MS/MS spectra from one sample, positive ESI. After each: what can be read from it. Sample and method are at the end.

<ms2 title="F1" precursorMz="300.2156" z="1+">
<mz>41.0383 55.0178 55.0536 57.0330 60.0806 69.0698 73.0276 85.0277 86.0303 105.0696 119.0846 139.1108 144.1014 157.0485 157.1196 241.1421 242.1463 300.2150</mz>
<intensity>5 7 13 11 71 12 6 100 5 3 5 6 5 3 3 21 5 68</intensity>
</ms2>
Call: [M+H]+ of CAR 9:1, C16H29NO4 (rule-based lipid annotation). Retention 8.6 min. Collision energy 20.
Peak assignments: m/z 41.0383 C3H5+; m/z 55.0178 C3H3O+; m/z 55.0536 C4H7+; m/z 57.0330 C3H5O+; m/z 60.0806 C3H10N+; m/z 69.0698 C5H9+; m/z 73.0276 C3H5O2+; m/z 85.0277 C4H5O2+; m/z 119.0846 C9H11+; m/z 139.1108 C9H15O+; m/z 144.1014 C7H14NO2+; m/z 241.1421 C13H21O4+ (C3H9N lost); m/z 300.2150 precursor

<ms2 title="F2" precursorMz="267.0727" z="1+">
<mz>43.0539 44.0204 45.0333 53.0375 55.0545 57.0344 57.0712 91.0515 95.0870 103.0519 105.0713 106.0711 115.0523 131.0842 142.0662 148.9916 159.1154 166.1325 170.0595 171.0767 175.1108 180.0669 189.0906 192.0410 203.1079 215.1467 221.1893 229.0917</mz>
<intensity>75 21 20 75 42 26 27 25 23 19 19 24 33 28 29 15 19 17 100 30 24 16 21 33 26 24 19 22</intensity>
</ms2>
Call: Ion C13H12N2NaO3+, likely [M+Na]+ of C13H12N2O3; structure open. Likely class: Carboxylic acids and derivatives. This ion alone may not settle the call. Confidence 0.93. Retention 8.6 min. Collision energy 20.
Peak assignments: m/z 43.0539 C3H7+; m/z 45.0333 C2H5O+; m/z 53.0375 C4H5+; m/z 55.0545 C4H7+; m/z 131.0842 C10H11+; m/z 170.0595 C11H8NO+ (C2H4NNaO2 lost); m/z 180.0669 C12H8N2+•; m/z 192.0410 C11H7NNaO+ (C2H5NO2 lost)

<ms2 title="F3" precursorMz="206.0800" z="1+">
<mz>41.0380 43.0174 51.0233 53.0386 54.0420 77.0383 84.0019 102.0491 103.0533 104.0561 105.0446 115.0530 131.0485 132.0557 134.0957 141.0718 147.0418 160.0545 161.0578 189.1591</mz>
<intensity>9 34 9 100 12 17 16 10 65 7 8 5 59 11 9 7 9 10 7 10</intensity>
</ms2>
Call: Ion formula C11H12NO3+; adduct and structure open. Confidence 0.99. Retention 8.6 min. Collision energy 20.
Peak assignments: m/z 41.0380 C3H5+; m/z 43.0174 C2H3O+; m/z 51.0233 C4H3+; m/z 53.0386 C4H5+; m/z 77.0383 C6H5+; m/z 103.0533 C8H7+; m/z 115.0530 C9H7+ (C2H5NO3 lost); m/z 131.0485 C9H7O+ (C2H5NO2 lost); m/z 132.0557 C9H8O+•; m/z 134.0957 C9H12N+ (C2O3 lost)

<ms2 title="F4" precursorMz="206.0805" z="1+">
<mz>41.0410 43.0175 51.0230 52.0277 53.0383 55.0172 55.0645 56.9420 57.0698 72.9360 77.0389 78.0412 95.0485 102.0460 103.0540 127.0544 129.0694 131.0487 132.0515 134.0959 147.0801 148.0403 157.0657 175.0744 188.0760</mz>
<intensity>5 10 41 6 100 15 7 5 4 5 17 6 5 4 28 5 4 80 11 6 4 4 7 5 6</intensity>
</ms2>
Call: Ion formula C11H12NO3+; adduct and structure open. Confidence 0.99. Retention 8.6 min. Collision energy 20.
Peak assignments: m/z 43.0175 C2H3O+; m/z 51.0230 C4H3+; m/z 53.0383 C4H5+; m/z 55.0172 C3H3O+; m/z 77.0389 C6H5+; m/z 95.0485 C6H7O+; m/z 103.0540 C8H7+; m/z 127.0544 C10H7+ (CH5NO3 lost); m/z 131.0487 C9H7O+ (C2H5NO2 lost); m/z 134.0959 C9H12N+ (C2O3 lost)

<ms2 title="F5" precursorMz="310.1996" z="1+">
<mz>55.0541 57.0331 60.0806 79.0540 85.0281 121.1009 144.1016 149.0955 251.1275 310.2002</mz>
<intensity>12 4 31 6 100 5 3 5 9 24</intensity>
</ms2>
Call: acylcarnitine; CAR 10:3; C17H27NO4; [M+H]+. Double-bond position and branching are not determined. Retention 8.6 min. Collision energy 20.
Peak assignments: m/z 55.0541 C4H7+; m/z 57.0331 C3H5O+; m/z 60.0806 C3H10N+; m/z 79.0540 C6H7+; m/z 85.0281 C4H5O2+; m/z 121.1009 C9H13+; m/z 149.0955 C10H13O+; m/z 251.1275 C14H19O4+ (C3H9N lost); m/z 310.2002 precursor

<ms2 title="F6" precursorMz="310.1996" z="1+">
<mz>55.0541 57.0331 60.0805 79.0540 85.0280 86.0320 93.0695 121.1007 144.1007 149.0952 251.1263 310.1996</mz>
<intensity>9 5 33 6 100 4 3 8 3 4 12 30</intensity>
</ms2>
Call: acylcarnitine; CAR 10:3; C17H27NO4; [M+H]+. Double-bond position and branching are not determined. Retention 8.6 min. Collision energy 20.
Peak assignments: m/z 55.0541 C4H7+; m/z 57.0331 C3H5O+; m/z 60.0805 C3H10N+; m/z 79.0540 C6H7+; m/z 85.0280 C4H5O2+; m/z 121.1007 C9H13+; m/z 251.1263 C14H19O4+ (C3H9N lost); m/z 310.1996 precursor

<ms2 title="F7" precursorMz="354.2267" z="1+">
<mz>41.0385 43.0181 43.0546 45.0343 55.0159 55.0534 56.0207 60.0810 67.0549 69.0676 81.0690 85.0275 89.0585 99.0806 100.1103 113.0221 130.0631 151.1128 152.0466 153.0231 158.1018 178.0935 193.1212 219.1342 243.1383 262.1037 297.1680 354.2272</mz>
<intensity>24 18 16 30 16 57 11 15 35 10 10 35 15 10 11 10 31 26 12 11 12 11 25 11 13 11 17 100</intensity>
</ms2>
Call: Fragments are those of a acylcarnitine. Mass fits CAR 12:3;O, C19H31NO5, as [M+H]+. Retention 8.6 min. Collision energy 20.
Peak assignments: m/z 41.0385 C3H5+; m/z 43.0181 C2H3O+; m/z 43.0546 C3H7+; m/z 45.0343 C2H5O+; m/z 55.0534 C4H7+; m/z 60.0810 C3H10N+; m/z 67.0549 C5H7+; m/z 81.0690 C6H9+; m/z 85.0275 C4H5O2+; m/z 99.0806 C6H11O+; m/z 113.0221 C5H5O3+; m/z 152.0466 C8H8O3+•; m/z 193.1212 C12H17O2+; m/z 297.1680 C16H25O5+ (C3H7N lost); m/z 354.2272 precursor

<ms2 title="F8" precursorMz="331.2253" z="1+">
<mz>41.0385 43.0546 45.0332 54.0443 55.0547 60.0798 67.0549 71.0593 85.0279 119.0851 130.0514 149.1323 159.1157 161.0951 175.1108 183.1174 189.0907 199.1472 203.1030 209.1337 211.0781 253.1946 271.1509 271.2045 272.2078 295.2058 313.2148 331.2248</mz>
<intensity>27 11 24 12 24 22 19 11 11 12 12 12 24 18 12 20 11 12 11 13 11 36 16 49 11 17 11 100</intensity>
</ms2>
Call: Ion formula C21H31O3+; adduct and structure open. Confidence 0.99. Retention 8.5 min. Collision energy 20.
Peak assignments: m/z 41.0385 C3H5+; m/z 43.0546 C3H7+; m/z 45.0332 C2H5O+; m/z 55.0547 C4H7+; m/z 67.0549 C5H7+; m/z 85.0279 C4H5O2+; m/z 119.0851 C9H11+; m/z 149.1323 C11H17+; m/z 159.1157 C12H15+; m/z 161.0951 C11H13O+; m/z 175.1108 C12H15O+; m/z 189.0907 C12H13O2+; m/z 199.1472 C15H19+; m/z 253.1946 C19H25+ (C2H6O3 lost); m/z 271.2045 C19H27O+ (C2H4O2 lost); m/z 313.2148 C21H29O2+ (H2O lost); m/z 331.2248 precursor
Chance of each structure for C21H30O3 [M+H]+: 31% Trestolone acetate, CC(=O)OC1CCC2C3C(C)CC4=CC(=O)CCC4C3CCC12C; 15% Dehydroepiandrosterone acetate, CC(=O)OC1CCC2(C)C(=CCC3C4CCC(=O)C4(C)CCC32)C1; 8% CC(=O)OC1CCC2(C)C(CCC3C4=CCC(=O)C4(C)CCC32)C1; 46% none of these

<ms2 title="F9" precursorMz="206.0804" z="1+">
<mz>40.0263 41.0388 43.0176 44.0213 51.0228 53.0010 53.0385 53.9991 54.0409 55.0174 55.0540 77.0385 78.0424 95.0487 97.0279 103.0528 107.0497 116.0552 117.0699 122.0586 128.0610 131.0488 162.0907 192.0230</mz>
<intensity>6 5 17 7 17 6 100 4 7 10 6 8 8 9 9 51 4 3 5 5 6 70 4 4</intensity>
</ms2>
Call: Ion formula C11H12NO3+; adduct and structure open. Confidence 0.99. Retention 8.6 min. Collision energy 20.
Peak assignments: m/z 41.0388 C3H5+; m/z 43.0176 C2H3O+; m/z 51.0228 C4H3+; m/z 53.0010 C3HO+; m/z 53.0385 C4H5+; m/z 55.0174 C3H3O+; m/z 55.0540 C4H7+; m/z 77.0385 C6H5+; m/z 95.0487 C6H7O+; m/z 97.0279 C5H5O2+; m/z 117.0699 C9H9+ (C2H3NO3 lost); m/z 122.0586 C7H8NO+ (C4H4O2 lost); m/z 131.0488 C9H7O+ (C2H5NO2 lost); m/z 162.0907 C10H12NO+ (CO2 lost)

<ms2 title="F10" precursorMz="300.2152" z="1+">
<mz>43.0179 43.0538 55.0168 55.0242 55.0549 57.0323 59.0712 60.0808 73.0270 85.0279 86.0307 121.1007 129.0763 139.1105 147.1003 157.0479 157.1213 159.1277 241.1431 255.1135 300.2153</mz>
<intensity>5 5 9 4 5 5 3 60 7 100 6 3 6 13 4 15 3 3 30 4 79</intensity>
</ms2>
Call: CAR 9:1, C16H29NO4, [M+H]+; acylcarnitine by its class-specific fragments. Retention 8.6 min. Collision energy 20.
Peak assignments: m/z 43.0179 C2H3O+; m/z 43.0538 C3H7+; m/z 55.0168 C3H3O+; m/z 55.0549 C4H7+; m/z 60.0808 C3H10N+; m/z 85.0279 C4H5O2+; m/z 139.1105 C9H15O+; m/z 157.0479 C7H9O4+; m/z 241.1431 C13H21O4+ (C3H9N lost); m/z 300.2153 precursor

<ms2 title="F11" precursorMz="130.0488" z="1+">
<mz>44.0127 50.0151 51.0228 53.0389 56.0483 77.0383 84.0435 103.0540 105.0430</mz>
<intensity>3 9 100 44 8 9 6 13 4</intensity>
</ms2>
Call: Ion formula C5H8NO3+; adduct and structure open. Possibly formed in the source. Confidence 1.00. Retention 8.6 min. Collision energy 20.
Peak assignments: m/z 51.0228 C4H3+ (CH5NO3 lost); m/z 53.0389 C4H5+ (CH3NO3 lost); m/z 56.0483 C3H6N+ (C2H2O3 lost); m/z 84.0435 C4H6NO+ (CH2O2 lost)

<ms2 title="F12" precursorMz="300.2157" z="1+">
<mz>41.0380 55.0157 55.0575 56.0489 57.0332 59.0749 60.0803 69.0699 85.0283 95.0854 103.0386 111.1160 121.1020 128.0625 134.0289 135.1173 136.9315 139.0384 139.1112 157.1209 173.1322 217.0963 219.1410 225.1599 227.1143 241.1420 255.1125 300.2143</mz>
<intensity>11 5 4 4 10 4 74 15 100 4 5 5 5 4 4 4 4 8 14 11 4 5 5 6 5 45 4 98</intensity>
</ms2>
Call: [M+H]+ of CAR 9:1, C16H29NO4 (rule-based lipid annotation). Retention 8.6 min. Collision energy 20.
Peak assignments: m/z 41.0380 C3H5+; m/z 56.0489 C3H6N+; m/z 57.0332 C3H5O+; m/z 60.0803 C3H10N+; m/z 69.0699 C5H9+; m/z 85.0283 C4H5O2+; m/z 103.0386 C4H7O3+; m/z 111.1160 C8H15+; m/z 139.0384 C7H7O3+; m/z 139.1112 C9H15O+; m/z 157.1209 C9H17O2+; m/z 241.1420 C13H21O4+ (C3H9N lost); m/z 300.2143 precursor

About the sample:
Source: Homo sapiens
MS platform: Bruker TIMS tof MS
Study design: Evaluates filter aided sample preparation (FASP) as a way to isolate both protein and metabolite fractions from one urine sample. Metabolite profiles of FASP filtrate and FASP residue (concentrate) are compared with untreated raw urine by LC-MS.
Sample: extract: FASP residue (concentrate); material: urine; chromatography: Reversed phase; Bruker Intensity Solo 1.8 C18-2 (2.1 × 100 mm 1.8 μm 90 Å)
Title: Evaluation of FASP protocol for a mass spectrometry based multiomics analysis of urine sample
